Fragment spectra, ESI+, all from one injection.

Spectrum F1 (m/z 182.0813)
{{136.076, 100} (C8H10NO+ tyrosine immonium)|{165.055, 42} (C9H9O3+ loss of NH3)|{113.964, 35}|{123.044, 35} (C7H7O2+ loss of C2H5NO)|{119.049, 21} (C8H7O+ loss of CH5NO2)|{147.044, 17} (C9H7O2+ loss of H2O + NH3)|{131.974, 17}|{137.080, 10}|{159.969, 8}|{91.054, 7} (C7H7+ benzyl/tropylium)|{141.959, 6}|{166.060, 5}|{72.938, 5}|{182.084, 4}|{124.049, 4}|{95.049, 3}|{90.948, 3}|{148.048, 3}|{159.015, 2}|{86.097, 2}|{130.984, 2}|{120.054, 2}|{142.052, 1}|{121.066, 1}|{138.057, 1}|{169.069, 1}|{158.978, 1}|{155.977, 1}|{124.076, 1}|{141.922, 1}}
Annotation: Best structure, with high confidence: Tyrosine, NC(Cc1ccc(O)cc1)C(=O)O (C9H11NO3, [M+H]+). Class: Carboxylic acids and derivatives. Confidence 0.93. RT = 34 s.
Possible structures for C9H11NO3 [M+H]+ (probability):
- Tyrosine, NC(Cc1ccc(O)cc1)C(=O)O, p=0.93
- other, p=0.07

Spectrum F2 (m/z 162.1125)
{{162.112, 100} (C7H16NO3+ (precursor))|{103.039, 26} (C4H7O3+ loss of C3H9N)|{60.081, 20} (C3H10N+ loss of C4H6O3)|{117.055, 8} (C5H9O3+ loss of C2H7N)|{85.028, 8} (C4H5O2+ loss of C3H11NO)|{102.091, 6} (C5H12NO+ loss of C2H4O2)|{98.060, 6} (C5H8NO+ loss of C2H8O2)|{62.982, 5}|{99.044, 5} (C5H7O2+ loss of C2H9NO)|{83.049, 5} (C5H7O+ loss of C2H9NO2)|{116.071, 4} (C5H10NO2+ loss of C2H6O)|{83.013, 4} (C4H3O2+ loss of C3H13NO)|{69.034, 3} (C4H5O+ loss of C3H11NO2)|{84.044, 3} (C4H6NO+ loss of C3H10O2)|{144.066, 2}|{71.049, 2} (C4H7O+ loss of C3H9NO2)|{58.066, 2} (C3H8N+ loss of C4H8O3)|{147.047, 2}|{73.029, 2} (C3H5O2+ loss of C4H11NO)|{57.034, 2} (C3H5O+ loss of C4H11NO2)|{145.032, 2}|{119.017, 1}|{127.039, 1}|{104.042, 1}|{87.044, 1}|{84.081, 1}|{145.050, 1}|{75.044, 1}|{130.087, 1}|{116.053, 1}|{130.050, 1}|{61.085, 1}|{55.055, 1}|{128.023, 1}|{81.034, 1}|{101.023, 1}}
Annotation: The ion is C7H16NO3+. Confidence 1.00. RT = 30 s

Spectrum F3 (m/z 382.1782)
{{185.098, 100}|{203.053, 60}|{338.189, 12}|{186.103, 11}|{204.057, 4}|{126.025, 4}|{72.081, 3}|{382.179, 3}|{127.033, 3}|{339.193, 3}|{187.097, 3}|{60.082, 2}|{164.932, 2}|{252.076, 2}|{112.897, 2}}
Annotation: Unknown. RT = 38 s

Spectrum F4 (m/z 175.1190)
{{70.065, 100} (C4H8N+ loss of C2H7N3O2)|{175.119, 94} (C6H15N4O2+ (precursor))|{116.071, 77} (C5H10NO2+ loss of CH5N3)|{60.056, 66}|{159.076, 34}|{130.098, 24} (C5H12N3O+ loss of CH3NO)|{158.092, 24} (C6H12N3O2+ loss of NH3)|{113.071, 21} (C5H9N2O+ loss of CH6N2O)|{151.937, 10}|{112.087, 8} (C5H10N3+ loss of CH5NO2)|{115.087, 7} (C5H11N2O+ loss of CH4N2O)|{72.081, 7} (C4H10N+ loss of C2H5N3O2)|{157.108, 6} (C6H13N4O+ loss of H2O)|{87.026, 5}|{117.074, 5}|{71.069, 5}|{84.960, 4}|{114.055, 4}|{149.012, 4}|{100.991, 3}|{56.965, 3}|{160.077, 3}|{133.927, 3}|{153.014, 3}|{92.900, 3}|{119.002, 3}|{125.002, 3}|{165.007, 2}|{132.958, 2}|{159.047, 2}|{130.032, 2}|{128.951, 2}|{135.003, 2}|{159.096, 2}|{84.081, 2}|{131.101, 2}}
Annotation: Level 3: C6H14N4O2 | [M+H]+ | Arginine or isomer | N=C(N)NCCCC(N)C(=O)O. (Carboxylic acids and derivatives). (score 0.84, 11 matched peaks). RT = 43 s

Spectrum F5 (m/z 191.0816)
{{173.071, 100} (C10H9N2O+ loss of H2O)|{191.082, 89} (C10H11N2O2+ (precursor))|{174.075, 13}|{105.963, 6}|{146.027, 5}|{145.076, 4}|{107.960, 3}|{167.977, 3}|{84.081, 2}|{88.039, 2}|{139.982, 1}|{147.092, 1}|{149.953, 1}|{167.963, 1}|{131.090, 1}|{123.964, 1}|{100.021, 1}|{60.081, 1}|{85.084, 1}}
Annotation: Ion C10H11N2O2+, likely [M+H]+ of C10H10N2O2; structure open. Confidence 0.95. RT = 48 s.
Possible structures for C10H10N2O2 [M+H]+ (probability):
- Procodazole, O=C(O)CCc1nc2ccccc2[nH]1, p=0.25
- 2-[(1S)-1-hydroxyethyl]-1H-quinazolin-4-one, CC(O)c1nc(O)c2ccccc2n1, p=0.03
- other, p=0.72

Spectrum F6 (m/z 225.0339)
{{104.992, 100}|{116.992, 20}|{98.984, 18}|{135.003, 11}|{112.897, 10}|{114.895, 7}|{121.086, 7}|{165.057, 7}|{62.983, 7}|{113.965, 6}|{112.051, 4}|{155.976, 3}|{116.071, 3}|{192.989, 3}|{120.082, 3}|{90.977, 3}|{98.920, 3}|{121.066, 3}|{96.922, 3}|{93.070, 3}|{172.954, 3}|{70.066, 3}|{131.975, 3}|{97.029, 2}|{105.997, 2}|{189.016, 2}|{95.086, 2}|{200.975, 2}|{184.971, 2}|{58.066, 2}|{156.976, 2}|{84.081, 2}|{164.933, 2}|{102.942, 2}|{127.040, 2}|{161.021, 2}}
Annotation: Unknown. RT = 40 s

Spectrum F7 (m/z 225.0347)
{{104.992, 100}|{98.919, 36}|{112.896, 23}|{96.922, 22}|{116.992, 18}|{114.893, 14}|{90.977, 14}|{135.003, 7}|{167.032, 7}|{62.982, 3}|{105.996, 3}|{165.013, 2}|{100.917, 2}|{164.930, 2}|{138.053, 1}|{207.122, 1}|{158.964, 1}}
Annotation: Not annotated. RT = 19 s

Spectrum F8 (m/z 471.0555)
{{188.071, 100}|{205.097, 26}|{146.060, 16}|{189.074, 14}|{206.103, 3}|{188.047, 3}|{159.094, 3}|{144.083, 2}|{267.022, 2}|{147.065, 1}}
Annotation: Unknown. RT = 61 s

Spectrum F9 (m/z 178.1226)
{{178.123, 100} (C11H16NO+ (precursor))|{119.049, 45} (C8H7O+ loss of C3H9N)|{172.952, 42}|{58.066, 21} (C3H8N+ loss of C8H8O)|{91.055, 11} (C7H7+ loss of C4H9NO)|{84.081, 9} (C5H10N+ loss of C6H6O)|{154.944, 8}|{85.029, 6}|{88.023, 6}|{120.054, 6}|{160.078, 5}|{75.027, 5}|{155.977, 5}|{152.072, 3}|{73.029, 2}|{70.066, 2} (C4H8N+ loss of C7H8O)|{97.029, 2}|{98.985, 2}|{174.986, 2}|{162.056, 2}|{115.040, 2}|{121.066, 2}|{113.965, 2}|{125.004, 2}|{133.103, 2}|{162.092, 2}|{92.058, 1}|{132.971, 1}|{135.044, 1}|{96.046, 1}|{154.995, 1}|{119.087, 1}|{67.055, 1}|{59.073, 1}|{110.061, 1}|{136.932, 1}}
Annotation: The ion is C11H16NO+. Class: Benzene and substituted derivatives. Confidence 0.99. RT = 46 s.
Possible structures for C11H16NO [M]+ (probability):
- (2-formylphenyl)methyl-trimethylazanium, C[N+](C)(C)Cc1ccccc1C=O, p=0.28
- (3-formylphenyl)methyl-trimethylazanium, C[N+](C)(C)Cc1cccc(C=O)c1, p=0.22
- trimethyl(phenacyl)azanium, C[N+](C)(C)CC(=O)c1ccccc1, p=0.10
- other, p=0.40

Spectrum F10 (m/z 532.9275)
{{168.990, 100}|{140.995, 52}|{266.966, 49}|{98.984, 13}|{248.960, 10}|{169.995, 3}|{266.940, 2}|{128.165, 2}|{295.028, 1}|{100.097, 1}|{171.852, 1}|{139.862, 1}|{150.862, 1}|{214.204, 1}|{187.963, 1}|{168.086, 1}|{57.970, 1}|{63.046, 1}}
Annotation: Unknown. RT = 58 s

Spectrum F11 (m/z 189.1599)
{{84.081, 100} (C5H10N+ loss of C4H11NO2)|{130.086, 99} (C6H12NO2+ loss of C3H9N)|{189.160, 62} (C9H21N2O2+ (precursor))|{60.081, 48} (C3H10N+ protonated trimethylamine)|{173.071, 32}|{131.090, 8}|{85.084, 6}|{105.963, 4}|{144.138, 3} (C8H18NO+ loss of CH3NO)|{86.096, 3} (C5H12N+ loss of C4H9NO2)|{61.084, 2}|{114.893, 2}|{121.966, 1}|{72.081, 1}|{132.102, 1}|{112.896, 1}}
Annotation: Putatively Nepsilon,nepsilon,nepsilon-trimethyllysine (C9H20N2O2, [M+H]+): O=C([O-])C(N)CCCC[N+](C)(C)C. (Organic acids and derivatives / Carboxylic acids and derivatives). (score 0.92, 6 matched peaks). RT = 39 s

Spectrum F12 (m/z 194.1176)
{{194.118, 100} (C11H16NO2+ (precursor))|{135.044, 49} (C8H7O2+ loss of C3H9N)|{120.044, 20} (C7H6NO+ loss of C4H10O)|{58.066, 18} (C3H8N+ loss of C8H8O2)|{172.952, 17}|{188.927, 12}|{109.959, 11}|{190.964, 7}|{170.972, 6}|{158.062, 5}|{136.049, 5}|{154.944, 4}|{170.916, 3}|{149.963, 3}|{127.034, 3}|{107.049, 3} (C7H7O+ loss of C4H9NO)|{108.962, 2}|{171.961, 2}|{172.994, 2}|{188.910, 2}|{130.067, 2}|{144.999, 2}|{172.980, 2}|{136.064, 1}|{153.951, 1}|{154.037, 1}|{60.081, 1}|{136.077, 1}|{70.066, 1}|{121.030, 1}|{116.967, 1}|{142.980, 1}|{93.071, 1}|{124.043, 1}|{149.097, 1}|{120.082, 1}}
Annotation: Ion C11H16NO2+, likely [M+H]+ of C11H15NO2; structure open. Confidence 0.93. RT = 47 s

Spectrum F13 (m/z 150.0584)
{{104.053, 100} (C4H10NS+ loss of CH2O2)|{56.050, 93} (C3H6N+ loss of C2H6O2S)|{133.032, 68} (C5H9O2S+ loss of NH3)|{61.011, 30} (C2H5S+ loss of C3H7NO2)|{102.055, 28} (C4H8NO2+ loss of CH4S)|{150.058, 12} (C5H12NO2S+ (precursor))|{128.019, 10}|{87.026, 10} (C4H7S+ loss of CH5NO2)|{74.060, 8} (C3H8NO+ loss of C2H4OS)|{105.057, 6}|{100.024, 5}|{134.035, 4}|{74.024, 4} (C2H4NO2+ loss of C3H8S)|{57.053, 4}|{84.044, 4} (C4H6NO+ loss of CH6OS)|{85.048, 3}|{106.049, 3}|{85.028, 3} (C4H5O2+ loss of CH7NS)|{103.058, 2}|{105.004, 2}|{135.028, 2}|{146.030, 2}|{105.037, 2} (C4H9OS+ loss of CH3NO)|{118.035, 2}|{86.993, 1}|{110.008, 1}|{82.014, 1}}
Annotation: Level 2: Methionine | C5H11NO2S | [M+H]+ | CSCCC(N)C(=O)O. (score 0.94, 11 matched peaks). RT = 23 s

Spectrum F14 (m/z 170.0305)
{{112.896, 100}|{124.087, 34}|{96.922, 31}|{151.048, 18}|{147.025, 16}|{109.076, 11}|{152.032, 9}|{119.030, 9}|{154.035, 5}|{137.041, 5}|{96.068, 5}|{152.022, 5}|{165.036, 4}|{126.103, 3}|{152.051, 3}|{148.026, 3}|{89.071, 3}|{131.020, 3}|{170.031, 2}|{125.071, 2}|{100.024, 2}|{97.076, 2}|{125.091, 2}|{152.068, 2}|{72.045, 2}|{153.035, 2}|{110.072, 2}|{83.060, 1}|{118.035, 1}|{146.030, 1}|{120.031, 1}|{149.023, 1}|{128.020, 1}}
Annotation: Unassigned. RT = 22 s

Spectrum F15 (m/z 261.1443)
{{86.096, 100} (C5H12N+ loss of C6H9NO5)|{132.102, 70} (C6H14NO2+ loss of C5H7NO3)|{84.044, 29} (C4H6NO+ loss of C7H15NO4)|{261.146, 17} (C11H21N2O5+ (precursor))|{130.050, 17} (C5H8NO3+ loss of C6H13NO2)|{198.113, 17} (C10H16NO3+ loss of CH5NO2)|{244.118, 12} (C11H18NO5+ loss of NH3)|{98.984, 8}|{57.070, 6}|{85.029, 6}|{87.100, 6}|{133.107, 5}|{69.071, 4}|{199.119, 4}|{170.120, 3}|{116.053, 2}|{243.138, 2}|{102.056, 2} (C4H8NO2+ loss of C7H13NO3)|{136.063, 2}|{245.124, 1}|{149.025, 1}}
Annotation: [M+H]+ of gamma-Glutamylleucine (C11H20N2O5); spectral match. CC(C)CC(NC(=O)CCC(N)C(=O)O)C(=O)O No standard was run, so an isomer is possible. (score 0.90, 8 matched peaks). RT = 57 s

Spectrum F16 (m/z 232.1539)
{{85.028, 100} (C4H5O2+ loss of C7H17NO2)|{232.154, 38} (C11H22NO4+ (precursor))|{173.081, 18} (C8H13O4+ loss of C3H9N)|{60.081, 13} (C3H10N+ loss of C8H12O4)|{86.032, 5}|{74.061, 3}|{86.097, 3}|{174.086, 2}|{185.962, 2}|{131.951, 2}|{70.066, 1}|{144.104, 1}|{84.081, 1}|{97.029, 1}|{88.022, 1}}
Annotation: [M+H]+ of CAR 4:0, C11H21NO4; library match, given at the level the spectrum supports. Compound class: acylcarnitine. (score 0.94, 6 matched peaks). RT = 48 s

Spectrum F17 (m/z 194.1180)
{{194.118, 100} (C11H16NO2+ (precursor))|{135.044, 48} (C8H7O2+ loss of C3H9N)|{58.066, 14} (C3H8N+ loss of C8H8O2)|{172.955, 10}|{188.928, 8}|{89.060, 8}|{109.959, 6}|{176.071, 5}|{70.066, 5} (C4H8N+ loss of C7H8O2)|{172.995, 4}|{190.966, 4}|{136.049, 4}|{107.050, 3} (C7H7O+ loss of C4H9NO)|{86.097, 3} (C5H12N+ loss of C6H4O2)|{144.999, 3}|{170.975, 3}|{130.067, 3}|{158.062, 2}|{154.037, 2}|{154.944, 2}|{84.081, 2} (C5H10N+ loss of C6H6O2)|{177.076, 1}|{170.916, 1}|{93.071, 1}|{112.088, 1}|{172.980, 1}|{127.033, 1}|{133.088, 1}|{60.082, 1}|{153.951, 1}|{149.963, 1}|{130.983, 1}|{129.103, 1}|{110.072, 1}|{72.082, 1}|{126.973, 1}}
Annotation: The ion is C11H16NO2+. Confidence 0.99. RT = 35 s

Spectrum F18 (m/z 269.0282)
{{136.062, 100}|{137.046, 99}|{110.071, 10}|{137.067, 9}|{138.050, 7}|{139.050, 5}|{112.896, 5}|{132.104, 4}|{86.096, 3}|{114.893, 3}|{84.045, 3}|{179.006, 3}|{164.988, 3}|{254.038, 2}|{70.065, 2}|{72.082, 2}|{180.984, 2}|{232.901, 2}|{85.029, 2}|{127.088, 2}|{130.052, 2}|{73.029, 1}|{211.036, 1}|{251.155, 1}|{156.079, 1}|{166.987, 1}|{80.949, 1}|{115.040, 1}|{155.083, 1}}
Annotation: Unknown. RT = 27 s

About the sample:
Organism or sample type: Mus musculus
Mass spectrometer: Q-Exactive
Study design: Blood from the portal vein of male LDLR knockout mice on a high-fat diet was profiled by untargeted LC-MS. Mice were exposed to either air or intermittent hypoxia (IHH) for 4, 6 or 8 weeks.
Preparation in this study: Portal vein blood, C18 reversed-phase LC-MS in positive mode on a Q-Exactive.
Medium: high-fat diet
Time: 6 weeks
Method: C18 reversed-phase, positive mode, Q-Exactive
Material: portal vein blood
Latitude and longitude as deposited: 32.84 N, 117.26 W
Treatment: intermittent hypoxia (IHH)
Genotype: LDLR knockout
Dataset: Mouse Blood Metabolites
MassIVE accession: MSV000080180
